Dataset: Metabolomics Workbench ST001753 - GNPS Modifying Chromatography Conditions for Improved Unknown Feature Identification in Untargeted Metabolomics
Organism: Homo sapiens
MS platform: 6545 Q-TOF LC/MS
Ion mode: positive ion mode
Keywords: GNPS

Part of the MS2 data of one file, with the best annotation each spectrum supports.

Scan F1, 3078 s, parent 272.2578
{43.054, 54} C3H7+,
{44.050, 29},
{45.033, 30},
{57.071, 21},
{58.066, 111} C3H8N+,
{67.054, 85} C5H7+,
{69.033, 32},
{70.976, 25},
{71.085, 25},
{75.027, 28},
{86.060, 95} C4H8NO+ (loss of C12H26O),
{95.947, 29},
{100.077, 297} C5H10NO+ (loss of C11H24O),
{118.087, 34},
{120.883, 69},
{135.117, 22},
{138.133, 41},
{150.136, 34},
{162.049, 21},
{164.872, 136},
{166.863, 24},
{171.112, 32},
{176.079, 28},
{180.868, 29},
{199.078, 39},
{203.083, 28},
{226.933, 32},
{228.182, 47},
{254.247, 999} C16H32NO+ (loss of H2O),
{272.258, 254} precursor
Annotation: The ion is C16H34NO2+. Confidence 1.00.

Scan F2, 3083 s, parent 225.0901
{41.039, 23},
{55.055, 54} C4H7+ (loss of C11H6O2),
{57.069, 39},
{77.039, 293} C6H5+ (loss of C9H8O2),
{78.042, 26},
{79.055, 48} C6H7+ (loss of C9H6O2),
{81.068, 36},
{83.082, 29},
{91.055, 24},
{95.049, 29},
{95.085, 87},
{97.029, 52} C5H5O2+ (loss of C10H8),
{105.033, 999} C7H5O+ (loss of C8H8O),
{109.100, 28},
{116.871, 46},
{121.098, 23},
{123.077, 21},
{125.054, 23},
{147.080, 38},
{161.094, 39},
{165.068, 321},
{165.158, 35},
{166.074, 26},
{167.084, 21},
{179.083, 39},
{182.055, 34},
{189.163, 35},
{194.075, 25},
{197.048, 22},
{197.096, 527} C14H13O+ (loss of CO),
{210.064, 45},
{223.121, 28}
Annotation: The ion is C15H13O2+. Confidence 1.00.

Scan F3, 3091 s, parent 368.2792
{55.054, 105} C4H7+,
{57.071, 60} C4H9+,
{60.080, 115} C3H10N+,
{67.054, 244} C5H7+,
{69.070, 451} C5H9+,
{79.055, 71} C6H7+,
{81.069, 85} C6H9+,
{85.028, 999} C4H5O2+,
{86.007, 96},
{88.039, 63} C3H6NO2+,
{91.053, 87} C7H7+,
{93.070, 67} C7H9+,
{95.085, 303} C7H11+,
{97.101, 109} C7H13+,
{105.069, 66} C8H9+,
{107.085, 57} C8H11+,
{109.101, 218} C8H13+,
{116.071, 439} C5H10NO2+,
{117.068, 94},
{119.085, 158} C9H11+,
{121.100, 112},
{123.116, 109} C9H15+,
{125.097, 85},
{131.083, 56},
{132.011, 474},
{137.096, 61} C9H13O+,
{146.025, 67},
{147.080, 83} C10H11O+,
{171.064, 164} C8H11O4+ (loss of C13H27N),
{239.127, 66} C13H19O4+ (loss of C8H19N),
{241.143, 62} C13H21O4+ (loss of C8H17N),
{262.158, 114},
{308.166, 438},
{322.183, 107},
{323.185, 56},
{368.277, 435} precursor
Annotation: The ion is C21H38NO4+. Likely class: Fatty Acyls. Confidence 0.95.
